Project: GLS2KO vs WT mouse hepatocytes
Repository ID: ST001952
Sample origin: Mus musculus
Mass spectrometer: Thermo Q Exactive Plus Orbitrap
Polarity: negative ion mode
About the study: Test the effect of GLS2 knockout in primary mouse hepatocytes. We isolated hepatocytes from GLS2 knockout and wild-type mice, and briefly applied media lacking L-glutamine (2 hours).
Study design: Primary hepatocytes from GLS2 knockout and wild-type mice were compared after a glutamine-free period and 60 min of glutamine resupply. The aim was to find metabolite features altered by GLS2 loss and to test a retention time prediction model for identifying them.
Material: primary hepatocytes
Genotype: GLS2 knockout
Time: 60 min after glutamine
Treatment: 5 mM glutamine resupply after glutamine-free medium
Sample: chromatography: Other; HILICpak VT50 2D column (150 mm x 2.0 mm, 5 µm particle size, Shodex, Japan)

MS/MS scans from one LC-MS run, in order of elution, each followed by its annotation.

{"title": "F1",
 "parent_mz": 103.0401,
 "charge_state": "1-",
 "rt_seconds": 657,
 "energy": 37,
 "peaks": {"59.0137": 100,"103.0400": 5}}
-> Composition C4H7O3-; not identified further. (p = 1.00).
Assigned peaks: m/z 59.0137 C2H3O2- (C2H4O lost) | m/z 103.0400 precursor

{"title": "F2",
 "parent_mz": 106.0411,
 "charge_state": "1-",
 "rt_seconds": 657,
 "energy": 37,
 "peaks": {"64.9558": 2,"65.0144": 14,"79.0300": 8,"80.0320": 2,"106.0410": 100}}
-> Likely formula C5H5N3 ([M-H]-, ion C5H4N3-). (p = 0.95).
Assigned peaks: m/z 65.0144 C3HN2- (C2H3N lost) | m/z 79.0300 C4H3N2- (HCN lost) | m/z 106.0410 precursor

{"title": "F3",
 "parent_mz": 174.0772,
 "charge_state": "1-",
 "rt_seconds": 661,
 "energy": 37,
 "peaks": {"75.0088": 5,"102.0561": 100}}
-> Likely formula C7H13NO4 ([M-H]-, ion C7H12NO4-). Class: Carboxylic acids and derivatives. (p = 0.98).
Assigned peaks: m/z 75.0088 C2H3O3- (C5H9NO lost) | m/z 102.0561 C4H8NO2- (C3H4O2 lost)

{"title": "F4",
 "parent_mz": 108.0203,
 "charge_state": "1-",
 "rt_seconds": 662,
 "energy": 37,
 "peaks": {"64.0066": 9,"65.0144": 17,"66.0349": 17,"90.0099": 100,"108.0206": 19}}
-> Likely formula C4H3N3O ([M-H]-, ion C4H2N3O-). (p = 0.98).
Assigned peaks: m/z 65.0144 C3HN2- (HNCO lost) | m/z 90.0099 C4N3- (H2O lost) | m/z 108.0206 precursor
Chance of each structure for C4H3N3O [M-H]-: 2-[amino(hydroxy)methylidene]propanedinitrile, N#CC(C#N)=C(N)O: 0.20 | N#CCC(C#N)=NO (in silico): 0.11 | 2-[(hydroxyamino)methylidene]propanedinitrile, N#CC(C#N)=CNO: 0.07 | not listed: 0.62

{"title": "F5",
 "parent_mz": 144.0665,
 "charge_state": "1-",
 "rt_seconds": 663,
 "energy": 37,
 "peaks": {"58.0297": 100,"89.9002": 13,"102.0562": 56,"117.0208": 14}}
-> Likely formula C6H11NO3 ([M-H]-, ion C6H10NO3-). Class: Carboxylic acids and derivatives. (p = 1.00).
Assigned peaks: m/z 58.0297 C2H4NO- (C4H6O2 lost) | m/z 102.0562 C4H8NO2- (C2H2O lost)
Chance of each structure for C6H11NO3 [M-H]-: 4-acetamidobutanoate, CC(=O)NCCCC(=O)O: 0.31 | 3-acetamidobutanoic acid, CC(=O)NC(C)CC(=O)O: 0.12 | 2-acetamidobutanoic acid, CCC(NC(C)=O)C(=O)O: 0.06 | not listed: 0.51

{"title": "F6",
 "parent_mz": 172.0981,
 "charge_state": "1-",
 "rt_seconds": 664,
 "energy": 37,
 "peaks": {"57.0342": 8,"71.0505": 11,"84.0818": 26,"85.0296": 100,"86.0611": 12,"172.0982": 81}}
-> Likely formula C8H15NO3 ([M-H]-, ion C8H14NO3-). (p = 0.99).
Assigned peaks: m/z 57.0342 C3H5O- (C5H9NO2 lost) | m/z 71.0505 C4H7O- (C4H7NO2 lost) | m/z 84.0818 C5H10N- (C3H4O3 lost) | m/z 85.0296 C4H5O2- (C4H9NO lost) | m/z 86.0611 C4H8NO- (C4H6O2 lost) | m/z 172.0982 precursor
Chance of each structure for C8H15NO3 [M-H]-: CC(C)(C(=O)O)N1CCOCC1: 0.33 | not listed: 0.67

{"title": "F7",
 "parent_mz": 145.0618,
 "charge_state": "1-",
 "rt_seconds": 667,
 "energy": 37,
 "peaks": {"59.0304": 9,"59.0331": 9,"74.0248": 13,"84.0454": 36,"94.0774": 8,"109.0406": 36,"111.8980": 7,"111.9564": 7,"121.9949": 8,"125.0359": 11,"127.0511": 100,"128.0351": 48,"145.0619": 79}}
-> C5H10N2O3, seen as [M-H]-. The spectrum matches Glutamine, C(CC(=N)O)C(N)C(=O)O (MSI level 2). The spectrum does not separate it from Ala-gly (CC(N)C(=O)NCC(=O)O). Belongs to Organic acids and derivatives > Carboxylic acids and derivatives.
Assigned peaks: m/z 74.0248 C2H4NO2- (C3H5NO lost) | m/z 84.0454 C4H6NO- (CH3NO2 lost) | m/z 109.0406 C5H5N2O- (2 H2O lost) | m/z 127.0511 C5H7N2O2- (H2O lost) | m/z 128.0351 C5H6NO3- (NH3 lost) | m/z 145.0619 precursor

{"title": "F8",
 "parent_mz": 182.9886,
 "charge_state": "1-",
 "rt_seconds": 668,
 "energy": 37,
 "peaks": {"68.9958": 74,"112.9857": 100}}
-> Composition C3HF6O2-; not identified further. Class: Organooxygen compounds. (p = 0.99).
Assigned peaks: m/z 68.9958 CF3- (C2HF3O2 lost) | m/z 112.9857 C2F3O2- (CHF3 lost)

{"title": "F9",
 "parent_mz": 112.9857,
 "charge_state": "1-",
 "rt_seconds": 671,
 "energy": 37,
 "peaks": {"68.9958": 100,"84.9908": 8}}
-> Composition C2F3O2-; not identified further. Class: Carboxylic acids and derivatives. May be an in-source fragment. (p = 0.96).
Assigned peaks: m/z 68.9958 CF3- (CO2 lost) | m/z 84.9908 CF3O- (CO lost)

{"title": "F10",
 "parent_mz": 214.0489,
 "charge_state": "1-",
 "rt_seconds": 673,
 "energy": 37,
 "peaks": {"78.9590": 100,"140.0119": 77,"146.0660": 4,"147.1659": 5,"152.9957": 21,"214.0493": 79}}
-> Composition C5H13NO6P-; not identified further. Class: Glycerophospholipids. (p = 1.00).
Assigned peaks: m/z 78.9590 O3P- (C5H13NO3 lost) | m/z 140.0119 C2H7NO4P- (C3H6O2 lost) | m/z 152.9957 C3H6O5P- (C2H7NO lost) | m/z 214.0493 precursor

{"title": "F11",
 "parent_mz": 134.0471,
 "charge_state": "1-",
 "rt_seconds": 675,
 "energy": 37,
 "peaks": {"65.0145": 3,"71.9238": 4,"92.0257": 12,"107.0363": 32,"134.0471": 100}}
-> Composition C5H4N5-; not identified further. (p = 1.00).
Assigned peaks: m/z 65.0145 C3HN2- (C2H3N3 lost) | m/z 92.0257 C4H2N3- (CH2N2 lost) | m/z 107.0363 C4H3N4- (HCN lost) | m/z 134.0471 precursor

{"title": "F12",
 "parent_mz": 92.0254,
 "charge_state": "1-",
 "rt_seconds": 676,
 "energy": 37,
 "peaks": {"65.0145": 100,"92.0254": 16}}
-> Likely formula C4H3N3 ([M-H]-, ion C4H2N3-). (p = 0.93).
Assigned peaks: m/z 65.0145 C3HN2- (HCN lost) | m/z 92.0254 precursor
Chance of each structure for C4H3N3 [M-H]-: 2-(aminomethylidene)propanedinitrile, N#CC(C#N)=CN: 0.42 | 1H-pyrazole-3-carbonitrile, N#Cc1cc[nH]n1: 0.08 | 1H-pyrazole-4-carbonitrile, N#Cc1cn[nH]c1: 0.04 | not listed: 0.46

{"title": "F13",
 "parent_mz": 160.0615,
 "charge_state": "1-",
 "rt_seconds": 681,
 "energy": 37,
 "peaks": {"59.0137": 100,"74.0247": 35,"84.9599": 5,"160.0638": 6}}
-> Composition C6H10NO4-; not identified further. (p = 1.00).
Assigned peaks: m/z 59.0137 C2H3O2- (C4H7NO2 lost) | m/z 74.0247 C2H4NO2- (C4H6O2 lost)

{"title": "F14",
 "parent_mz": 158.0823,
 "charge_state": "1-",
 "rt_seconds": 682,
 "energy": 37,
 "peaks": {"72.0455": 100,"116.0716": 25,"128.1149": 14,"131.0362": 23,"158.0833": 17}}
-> Likely formula C7H13NO3 ([M-H]-, ion C7H12NO3-). (p = 0.97).
Assigned peaks: m/z 72.0455 C3H6NO- (C4H6O2 lost) | m/z 116.0716 C5H10NO2- (C2H2O lost) | m/z 158.0833 precursor

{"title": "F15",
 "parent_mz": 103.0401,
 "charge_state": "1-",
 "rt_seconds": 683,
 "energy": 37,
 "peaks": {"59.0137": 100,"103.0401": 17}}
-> Composition C4H7O3-; not identified further. (p = 1.00).
Assigned peaks: m/z 59.0137 C2H3O2- (C2H4O lost) | m/z 103.0401 precursor

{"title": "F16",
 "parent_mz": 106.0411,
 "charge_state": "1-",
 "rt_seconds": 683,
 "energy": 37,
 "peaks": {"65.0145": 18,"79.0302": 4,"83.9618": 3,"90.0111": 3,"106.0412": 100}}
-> Likely formula C5H5N3 ([M-H]-, ion C5H4N3-). (p = 0.91).
Assigned peaks: m/z 65.0145 C3HN2- (C2H3N lost) | m/z 79.0302 C4H3N2- (HCN lost) | m/z 106.0412 precursor

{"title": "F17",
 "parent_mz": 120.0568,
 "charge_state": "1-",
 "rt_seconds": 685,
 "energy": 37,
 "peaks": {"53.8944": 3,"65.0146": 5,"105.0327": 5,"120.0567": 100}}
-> Likely formula C6H7N3 ([M-H]-, ion C6H6N3-). (p = 0.93).
Assigned peaks: m/z 65.0146 C3HN2- (C3H5N lost) | m/z 105.0327 C5H3N3-• | m/z 120.0567 precursor

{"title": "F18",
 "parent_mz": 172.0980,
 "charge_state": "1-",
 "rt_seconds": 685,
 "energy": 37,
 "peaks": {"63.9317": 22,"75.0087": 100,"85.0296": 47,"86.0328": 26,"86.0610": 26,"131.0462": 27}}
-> Composition C8H14NO3-; not identified further. (p = 1.00).
Assigned peaks: m/z 75.0087 C2H3O3- (C6H11N lost) | m/z 85.0296 C4H5O2- (C4H9NO lost) | m/z 86.0610 C4H8NO- (C4H6O2 lost)

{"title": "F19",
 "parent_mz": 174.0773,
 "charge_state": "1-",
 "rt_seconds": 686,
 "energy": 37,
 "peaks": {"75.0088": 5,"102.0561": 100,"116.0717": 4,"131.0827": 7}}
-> Likely formula C7H13NO4 ([M-H]-, ion C7H12NO4-). Class: Carboxylic acids and derivatives. (p = 0.98).
Assigned peaks: m/z 75.0088 C2H3O3- (C5H9NO lost) | m/z 102.0561 C4H8NO2- (C3H4O2 lost) | m/z 116.0717 C5H10NO2- (C2H2O2 lost)

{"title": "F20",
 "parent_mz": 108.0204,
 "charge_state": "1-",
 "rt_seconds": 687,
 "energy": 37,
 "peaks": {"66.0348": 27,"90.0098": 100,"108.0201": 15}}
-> Likely formula C4H3N3O ([M-H]-, ion C4H2N3O-). (p = 0.98).
Assigned peaks: m/z 90.0098 C4N3- (H2O lost) | m/z 108.0201 precursor
Chance of each structure for C4H3N3O [M-H]-: 2-[amino(hydroxy)methylidene]propanedinitrile, N#CC(C#N)=C(N)O: 0.20 | N#CCC(C#N)=NO (in silico): 0.11 | 2-[(hydroxyamino)methylidene]propanedinitrile, N#CC(C#N)=CNO: 0.07 | not listed: 0.62

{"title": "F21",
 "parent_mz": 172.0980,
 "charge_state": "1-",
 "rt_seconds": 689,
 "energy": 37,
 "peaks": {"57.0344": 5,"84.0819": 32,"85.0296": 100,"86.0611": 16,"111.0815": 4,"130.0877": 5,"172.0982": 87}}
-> Likely formula C8H15NO3 ([M-H]-, ion C8H14NO3-). (p = 0.99).
Assigned peaks: m/z 57.0344 C3H5O- (C5H9NO2 lost) | m/z 84.0819 C5H10N- (C3H4O3 lost) | m/z 85.0296 C4H5O2- (C4H9NO lost) | m/z 86.0611 C4H8NO- (C4H6O2 lost) | m/z 111.0815 C7H11O- (CH3NO2 lost) | m/z 130.0877 C6H12NO2- (C2H2O lost) | m/z 172.0982 precursor
Chance of each structure for C8H15NO3 [M-H]-: CC(C)(C(=O)O)N1CCOCC1: 0.33 | not listed: 0.67

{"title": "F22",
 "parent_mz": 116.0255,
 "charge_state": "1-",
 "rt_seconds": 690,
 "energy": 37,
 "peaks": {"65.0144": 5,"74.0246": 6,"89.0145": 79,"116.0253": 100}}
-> Likely formula C6H3N3 ([M-H]-, ion C6H2N3-). (p = 0.99).
Chance of each structure for C6H3N3 [M-H]-: prop-1-ene-1,1,3-tricarbonitrile, N#CCC=C(C#N)C#N: 0.11 | 1H-pyrrole-3,4-dicarbonitrile, N#Cc1c[nH]cc1C#N: 0.04 | 1H-pyrrole-2,3-dicarbonitrile, N#Cc1cc[nH]c1C#N: 0.03 | not listed: 0.82
